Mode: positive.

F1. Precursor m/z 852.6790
184.0735 = 100, 283.9930 = 29, 267.9979 = 16, 723.4861 = 16, 576.5019 = 16, 303.9785 = 16, 305.9837 = 15, 551.5034 = 15 (C35H67O4+), 784.5775 = 14, 782.5676 = 14, 164.9897 = 13, 657.4777 = 12, 783.5477 = 12, 852.6784 = 12 (precursor), 781.5347 = 11, 783.5828 = 11, 322.0186 = 11, 587.2527 = 11, 848.6403 = 11, 790.5734 = 11, 667.6193 = 11, 441.2287 = 10
Assignment: Level 3: PC O-42:4 | C50H94NO7P | [M+H]+. Only the total of carbons and double bonds is known. RT = 548 s

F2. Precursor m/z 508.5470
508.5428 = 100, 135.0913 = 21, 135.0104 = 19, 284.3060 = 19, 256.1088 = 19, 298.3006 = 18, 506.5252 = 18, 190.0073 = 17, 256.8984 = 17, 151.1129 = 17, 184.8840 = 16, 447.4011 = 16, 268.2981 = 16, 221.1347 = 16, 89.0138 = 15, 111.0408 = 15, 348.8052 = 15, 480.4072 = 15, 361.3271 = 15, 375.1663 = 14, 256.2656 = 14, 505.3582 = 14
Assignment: Unknown. RT = 607 s

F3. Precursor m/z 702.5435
339.2874 = 100 (C21H39O3+), 340.2900 = 22, 364.2560 = 18, 184.0714 = 12, 107.0861 = 10 (C8H11+), 563.5471 = 9, 265.2544 = 8 (C18H33O+), 313.2760 = 8, 438.3072 = 7, 365.2637 = 7, 561.5156 = 6, 279.2632 = 6, 360.1376 = 6, 494.4996 = 6, 61.9846 = 6, 155.0106 = 6 (C3H8O5P+), 111.1230 = 6, 81.0726 = 5, 314.2713 = 5, 122.1083 = 5, 365.3055 = 5 (C23H41O3+), 362.3365 = 5
Assignment: The ion is C39H77NO7P+. Class: Glycerophospholipids. Estimated probability 0.98. RT = 592 s

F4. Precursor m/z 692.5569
184.0730 = 100, 127.1593 = 22, 277.1554 = 20 (C13H26O4P+), 87.9853 = 18, 205.9247 = 17, 484.3808 = 17, 136.1471 = 17, 131.8670 = 17, 383.0042 = 17, 148.0860 = 16, 261.1763 = 15, 342.2025 = 14 (C14H33NO6P+), 551.4924 = 14, 185.0732 = 14, 187.0868 = 14, 399.2203 = 14, 528.4981 = 14 (C32H66NO4+ (C6H13O3P lost)), 215.1222 = 14, 233.1721 = 14, 196.8862 = 13, 335.2148 = 13, 446.7122 = 13
Assignment: Lipid: PC O-30:0 (C38H78NO7P, [M+H]+). Only the total of carbons and double bonds is known. RT = 578 s

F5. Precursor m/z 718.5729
184.0726 = 100, 185.0751 = 19, 87.0981 = 12, 186.0766 = 11, 718.5689 = 11 (precursor), 715.5064 = 10, 485.2735 = 10, 174.9512 = 10, 125.0075 = 9, 337.0953 = 9, 357.1938 = 9, 264.9226 = 9, 281.1341 = 9, 367.9321 = 9, 359.0259 = 8, 199.9888 = 8, 218.9174 = 8, 337.9426 = 8, 149.1328 = 8 (C11H17+), 156.9799 = 8, 343.9550 = 8, 579.5421 = 8
Assignment: ether phosphatidylcholine; PC O-32:1; C40H80NO7P; [M+H]+. Only the total of carbons and double bonds is known. RT = 614 s

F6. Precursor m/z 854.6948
184.0731 = 100, 185.0777 = 14, 579.5457 = 14, 790.5739 = 12, 305.9744 = 11, 852.5736 = 10, 854.6940 = 10 (precursor), 158.9609 = 9, 203.9066 = 8, 851.6804 = 8, 707.4902 = 8, 564.4274 = 7, 104.1097 = 7, 767.5920 = 7 (C45H84O7P+ (C5H13N lost)), 284.9999 = 7, 268.0129 = 7, 733.5413 = 7, 153.1231 = 7, 570.5220 = 7 (C38H68NO2+), 205.0806 = 6, 283.0238 = 6, 674.5139 = 6 (C37H73NO7P+ (C13H24 lost))
Assignment: Level 3: PC O-42:3 | C50H96NO7P | [M+H]+. RT = 534 s

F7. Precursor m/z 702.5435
339.2897 = 100 (C21H39O3+), 340.2921 = 30, 184.0710 = 25, 561.5251 = 23 (C37H69O3+ (C2H8NO4P lost)), 364.2565 = 22, 279.2633 = 13, 83.0861 = 12 (C6H11+), 109.1033 = 12, 185.0736 = 11, 337.2740 = 9 (C21H37O3+), 261.2585 = 9 (C19H33+), 265.2526 = 9 (C18H33O+), 139.1157 = 9, 107.0861 = 8 (C8H11+), 321.1239 = 8 (C17H22O4P+), 372.1037 = 8, 214.1318 = 8, 94.0744 = 7, 313.2714 = 7 (C19H37O3+), 229.9955 = 7, 139.1368 = 7, 525.4948 = 7
Assignment: The ion is C39H77NO7P+. Class: Glycerophospholipids. Estimated probability 0.98. RT = 560 s

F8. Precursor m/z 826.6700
184.0741 = 100, 185.0775 = 22, 824.6451 = 16, 766.5652 = 12, 186.0793 = 11, 124.9361 = 11, 257.9283 = 11, 416.9576 = 10, 340.2827 = 10 (C20H38NO3+), 381.2702 = 10, 766.6241 = 10, 183.8701 = 9, 90.9787 = 9, 336.2850 = 9, 159.1991 = 9, 400.8654 = 9, 258.0081 = 9, 800.8189 = 9, 123.1142 = 8, 159.9474 = 8, 707.4903 = 8, 769.5614 = 8
Assignment: [M+H]+ of PC O-40:3, C48H92NO7P (rule-based lipid annotation). Sum composition; the individual chains are not resolved. RT = 527 s

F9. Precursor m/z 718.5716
184.0738 = 100, 718.5784 = 13 (precursor), 577.5166 = 10 (C37H69O4+ (C3H12NO3P lost)), 86.0953 = 9 (C5H12N+), 282.2848 = 9, 337.1385 = 8 (C14H26O7P+), 339.2893 = 8 (C21H39O3+), 398.2786 = 8, 92.0340 = 8 (C2H6NO3+), 284.0945 = 7, 308.2929 = 7 (C20H38NO+), 191.9658 = 7, 96.0941 = 7, 656.5906 = 7, 136.0726 = 6, 79.0007 = 6, 194.9686 = 6 (C4H4O7P+), 432.7883 = 6, 184.0076 = 6, 108.0943 = 6, 580.5369 = 6, 578.5101 = 6 (C36H68NO4+ (C4H13O3P lost))
Assignment: ether phosphatidylcholine; PC O-32:1; C40H80NO7P; [M+H]+. RT = 546 s

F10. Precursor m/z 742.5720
184.0736 = 100, 683.4897 = 24, 603.5355 = 20 (C39H71O4+ (C3H10NO3P lost)), 742.5630 = 17, 86.0953 = 14 (C5H12N+), 185.0808 = 13 (C9H13O4+), 605.5517 = 13 (C39H73O4+ (C3H8NO3P lost)), 459.9590 = 12, 536.5065 = 12 (C34H66NO3+), 338.2712 = 12 (C20H36NO3+), 104.1078 = 11 (C5H14NO+), 402.7106 = 11, 305.8355 = 11, 216.9216 = 11, 339.3067 = 11 (C25H39+), 337.2775 = 11 (C24H35N+•), 546.2892 = 10, 147.9817 = 10, 170.1931 = 10, 341.1988 = 10, 172.9819 = 9, 304.0096 = 9
Assignment: Lipid: PC O-34:3 (C42H80NO7P, [M+H]+). RT = 622 s

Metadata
Organism: Homo sapiens
MS platform: maXis
Run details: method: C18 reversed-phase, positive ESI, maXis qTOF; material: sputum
Project: Cross Sectional CF Sputum Samples
MassIVE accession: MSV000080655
